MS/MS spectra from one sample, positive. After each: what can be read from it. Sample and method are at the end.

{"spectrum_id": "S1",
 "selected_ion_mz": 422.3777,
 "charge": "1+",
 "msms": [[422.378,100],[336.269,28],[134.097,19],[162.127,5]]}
Ion formula C30H48N+; adduct and structure open. Likely class: Benzene and substituted derivatives. Retention 21.5 min.
Peak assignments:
422.378 C30H48N+ (precursor)
336.269 C24H34N+
162.127 C11H16N+
134.097 C9H12N+

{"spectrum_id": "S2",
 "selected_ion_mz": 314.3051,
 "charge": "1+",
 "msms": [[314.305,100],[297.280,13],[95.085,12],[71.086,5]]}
Ion formula C19H40NO2+; adduct and structure open. Retention 15.5 min.
Peak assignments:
314.305 C19H40NO2+ (precursor)
297.280 C19H37O2+
95.085 C7H11+
71.086 C5H11+

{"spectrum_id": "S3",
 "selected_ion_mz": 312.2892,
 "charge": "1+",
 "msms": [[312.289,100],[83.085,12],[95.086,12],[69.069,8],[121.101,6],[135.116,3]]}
Ion formula C19H38NO2+; adduct and structure open. Retention 14.2 min.
Peak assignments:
312.289 C19H38NO2+ (precursor)
135.116 C10H15+
121.101 C9H13+
95.086 C7H11+
83.085 C6H11+
69.069 C5H9+

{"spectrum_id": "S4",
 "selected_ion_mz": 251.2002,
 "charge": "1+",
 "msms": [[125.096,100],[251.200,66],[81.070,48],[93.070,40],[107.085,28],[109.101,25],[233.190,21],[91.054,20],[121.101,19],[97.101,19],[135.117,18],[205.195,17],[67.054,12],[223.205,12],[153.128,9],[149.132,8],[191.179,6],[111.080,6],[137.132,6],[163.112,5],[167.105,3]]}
Ion formula C16H27O2+; adduct and structure open. Retention 14.4 min.
Peak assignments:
251.200 C16H27O2+ (precursor)
233.190 C16H25O+
223.205 C15H27O+
205.195 C15H25+
191.179 C14H23+
163.112 C11H15O+
153.128 C10H17O+
149.132 C11H17+
137.132 C10H17+
135.117 C10H15+
125.096 C8H13O+
121.101 C9H13+
111.080 C7H11O+
109.101 C8H13+
107.085 C8H11+
97.101 C7H13+
93.070 C7H9+
91.054 C7H7+
81.070 C6H9+
67.054 C5H7+

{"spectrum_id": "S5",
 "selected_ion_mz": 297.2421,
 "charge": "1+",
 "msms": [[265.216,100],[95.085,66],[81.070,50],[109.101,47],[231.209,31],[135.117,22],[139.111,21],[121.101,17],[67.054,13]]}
Ion formula C18H33O3+; adduct and structure open. Retention 14.7 min.
Peak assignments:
265.216 C17H29O2+
231.209 C17H27+
139.111 C9H15O+
135.117 C10H15+
121.101 C9H13+
109.101 C8H13+
95.085 C7H11+
81.070 C6H9+
67.054 C5H7+

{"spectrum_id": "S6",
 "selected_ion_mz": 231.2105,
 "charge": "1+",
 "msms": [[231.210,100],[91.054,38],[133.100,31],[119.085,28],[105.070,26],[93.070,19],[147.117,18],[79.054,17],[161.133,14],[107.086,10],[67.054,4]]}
Ion formula C17H27+; adduct and structure open. Co-elutes with S5, which gives this ion as a fragment: possibly formed in the source. Retention 14.6 min.
Peak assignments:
231.210 C17H27+ (precursor)
161.133 C12H17+
147.117 C11H15+
133.100 C10H13+
119.085 C9H11+
107.086 C8H11+
105.070 C8H9+
93.070 C7H9+
91.054 C7H7+
79.054 C6H7+
67.054 C5H7+

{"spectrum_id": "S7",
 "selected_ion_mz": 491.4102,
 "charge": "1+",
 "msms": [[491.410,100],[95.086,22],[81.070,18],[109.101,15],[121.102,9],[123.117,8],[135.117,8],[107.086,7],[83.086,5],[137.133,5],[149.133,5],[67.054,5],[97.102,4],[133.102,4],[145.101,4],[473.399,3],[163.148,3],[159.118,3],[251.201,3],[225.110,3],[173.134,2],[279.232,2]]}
Ion formula C31H55O4+; adduct and structure open. Retention 18.2 min.
Peak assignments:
491.410 C31H55O4+ (precursor)
473.399 C31H53O3+
279.232 C18H31O2+
251.201 C16H27O2+
163.148 C12H19+
149.133 C11H17+
145.101 C11H13+
137.133 C10H17+
135.117 C10H15+
133.102 C10H13+
123.117 C9H15+
121.102 C9H13+
109.101 C8H13+
107.086 C8H11+
97.102 C7H13+
95.086 C7H11+
83.086 C6H11+
81.070 C6H9+
67.054 C5H7+

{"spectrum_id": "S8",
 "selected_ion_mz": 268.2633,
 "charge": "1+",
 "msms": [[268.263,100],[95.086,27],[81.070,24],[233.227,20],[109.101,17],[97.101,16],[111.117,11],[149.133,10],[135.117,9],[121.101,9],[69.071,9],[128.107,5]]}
Ion formula C17H34NO+; adduct and structure open. Retention 15.0 min.
Peak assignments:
268.263 C17H34NO+ (precursor)
233.227 C17H29+
135.117 C10H15+
128.107 C7H14NO+
121.101 C9H13+
111.117 C8H15+
109.101 C8H13+
97.101 C7H13+
95.086 C7H11+
81.070 C6H9+
69.071 C5H9+

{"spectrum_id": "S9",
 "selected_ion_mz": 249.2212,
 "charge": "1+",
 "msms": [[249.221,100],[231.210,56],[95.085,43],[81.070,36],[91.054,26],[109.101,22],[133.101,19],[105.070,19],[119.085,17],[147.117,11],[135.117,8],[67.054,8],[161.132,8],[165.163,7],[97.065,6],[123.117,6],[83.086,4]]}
Ion formula C17H29O+; adduct and structure open. Retention 14.6 min.
Peak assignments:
249.221 C17H29O+ (precursor)
231.210 C17H27+
165.163 C12H21+
161.132 C12H17+
147.117 C11H15+
135.117 C10H15+
133.101 C10H13+
123.117 C9H15+
119.085 C9H11+
109.101 C8H13+
105.070 C8H9+
97.065 C6H9O+
95.085 C7H11+
91.054 C7H7+
83.086 C6H11+
81.070 C6H9+
67.054 C5H7+

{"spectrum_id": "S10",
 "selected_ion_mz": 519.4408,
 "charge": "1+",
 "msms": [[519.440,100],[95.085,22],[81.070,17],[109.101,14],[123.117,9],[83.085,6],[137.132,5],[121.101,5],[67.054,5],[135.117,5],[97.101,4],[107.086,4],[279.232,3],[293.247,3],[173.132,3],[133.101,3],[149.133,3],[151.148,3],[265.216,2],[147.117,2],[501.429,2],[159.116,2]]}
Tentative composition C33H59O4+. Retention 19.1 min.
Peak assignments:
519.440 C33H59O4+ (precursor)
501.429 C33H57O3+
293.247 C19H33O2+
279.232 C18H31O2+
265.216 C17H29O2+
173.132 C13H17+
159.116 C12H15+
151.148 C11H19+
149.133 C11H17+
147.117 C11H15+
137.132 C10H17+
135.117 C10H15+
133.101 C10H13+
123.117 C9H15+
121.101 C9H13+
109.101 C8H13+
107.086 C8H11+
97.101 C7H13+
95.085 C7H11+
83.085 C6H11+
81.070 C6H9+
67.054 C5H7+

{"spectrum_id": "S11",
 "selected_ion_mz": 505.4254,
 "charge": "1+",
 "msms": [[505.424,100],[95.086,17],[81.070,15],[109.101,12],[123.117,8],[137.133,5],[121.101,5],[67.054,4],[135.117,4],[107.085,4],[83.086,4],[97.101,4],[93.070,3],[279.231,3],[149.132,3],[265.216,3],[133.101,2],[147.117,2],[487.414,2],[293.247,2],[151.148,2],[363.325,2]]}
Ion formula C32H57O4+; adduct and structure open. Retention 18.6 min.
Peak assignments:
505.424 C32H57O4+ (precursor)
487.414 C32H55O3+
363.325 C24H43O2+
293.247 C19H33O2+
279.231 C18H31O2+
265.216 C17H29O2+
151.148 C11H19+
149.132 C11H17+
147.117 C11H15+
137.133 C10H17+
135.117 C10H15+
133.101 C10H13+
123.117 C9H15+
121.101 C9H13+
109.101 C8H13+
107.085 C8H11+
97.101 C7H13+
95.086 C7H11+
93.070 C7H9+
83.086 C6H11+
81.070 C6H9+
67.054 C5H7+

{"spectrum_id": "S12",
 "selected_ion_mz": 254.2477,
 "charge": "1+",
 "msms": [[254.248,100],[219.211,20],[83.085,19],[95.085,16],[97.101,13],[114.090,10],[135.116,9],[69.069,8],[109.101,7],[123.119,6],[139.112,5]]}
Ion formula C16H32NO+; adduct and structure open. Likely class: Fatty Acyls. Retention 14.5 min.
Peak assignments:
254.248 C16H32NO+ (precursor)
219.211 C16H27+
139.112 C9H15O+
135.116 C10H15+
114.090 C6H12NO+
109.101 C8H13+
97.101 C7H13+
95.085 C7H11+
83.085 C6H11+
69.069 C5H9+

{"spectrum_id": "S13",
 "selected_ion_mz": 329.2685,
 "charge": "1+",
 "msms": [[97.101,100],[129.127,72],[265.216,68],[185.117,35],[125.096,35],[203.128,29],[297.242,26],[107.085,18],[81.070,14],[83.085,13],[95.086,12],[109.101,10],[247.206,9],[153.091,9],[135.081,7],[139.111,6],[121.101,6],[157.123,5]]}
C19H37O4+; most likely C19H36O4 as [M+H]+. No structure assigned. Likely class: Fatty Acyls. Retention 14.8 min.
Possible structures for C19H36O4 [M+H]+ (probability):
CCCCCCC(CC(=O)CCCCCCCC(=O)OC)OC (in silico) 15%
not listed 85%
Peak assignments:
297.242 C18H33O3+
265.216 C17H29O2+
247.206 C17H27O+
203.128 C10H19O4+
185.117 C10H17O3+
157.123 C9H17O2+
153.091 C9H13O2+
139.111 C9H15O+
135.081 C9H11O+
129.127 C8H17O+
125.096 C8H13O+
121.101 C9H13+
109.101 C8H13+
107.085 C8H11+
97.101 C7H13+
95.086 C7H11+
83.085 C6H11+
81.070 C6H9+

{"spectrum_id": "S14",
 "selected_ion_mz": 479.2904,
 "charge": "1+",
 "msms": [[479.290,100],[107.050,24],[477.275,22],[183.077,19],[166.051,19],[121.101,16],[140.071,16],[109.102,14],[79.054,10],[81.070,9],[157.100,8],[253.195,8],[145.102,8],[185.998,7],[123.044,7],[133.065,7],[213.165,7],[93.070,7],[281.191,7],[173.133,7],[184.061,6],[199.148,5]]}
C29H39N2O4+; most likely C29H38N2O4 as [M+H]+. No structure assigned. Retention 15.0 min.
Possible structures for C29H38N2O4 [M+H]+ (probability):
Ikarugamycin, CCC1C(C)CC2C1C=CC1C3CC=CC(=O)NCCCC4NC(=O)C(=C(O)C=CC3CC12)C4=O 46%
pactamide C, CCC1CC2CC3C=CC=CC(=O)NCCCC4NC(=O)C(=C4O)C(=O)C=CC=CCC3C2C1C 9%
not listed 45%
Peak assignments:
479.290 C29H39N2O4+ (precursor)
281.191 C20H25O+
253.195 C19H25+
213.165 C16H21+
199.148 C15H19+
184.061 C8H10NO4+
183.077 C8H11N2O3+
173.133 C13H17+
166.051 C8H8NO3+
145.102 C11H13+
140.071 C7H10NO2+
133.065 C9H9O+
123.044 C7H7O2+
121.101 C9H13+
109.102 C8H13+
107.050 C7H7O+
93.070 C7H9+
81.070 C6H9+
79.054 C6H7+

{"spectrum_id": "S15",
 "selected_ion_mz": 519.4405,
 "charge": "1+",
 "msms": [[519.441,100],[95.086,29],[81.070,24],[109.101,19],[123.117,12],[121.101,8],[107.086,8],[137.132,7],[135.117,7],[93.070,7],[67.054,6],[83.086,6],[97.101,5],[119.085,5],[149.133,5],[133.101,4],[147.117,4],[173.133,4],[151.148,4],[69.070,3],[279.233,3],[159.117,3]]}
Tentative composition C33H59O4+. Retention 20.1 min.
Peak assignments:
519.441 C33H59O4+ (precursor)
279.233 C18H31O2+
173.133 C13H17+
159.117 C12H15+
151.148 C11H19+
149.133 C11H17+
147.117 C11H15+
137.132 C10H17+
135.117 C10H15+
133.101 C10H13+
123.117 C9H15+
121.101 C9H13+
119.085 C9H11+
109.101 C8H13+
107.086 C8H11+
97.101 C7H13+
95.086 C7H11+
93.070 C7H9+
83.086 C6H11+
81.070 C6H9+
69.070 C5H9+
67.054 C5H7+

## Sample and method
Source: Pseudoalteromonas
Acquired on: impact II
Run details: strain: Of5-H5; extract: Wet; medium: agar
Data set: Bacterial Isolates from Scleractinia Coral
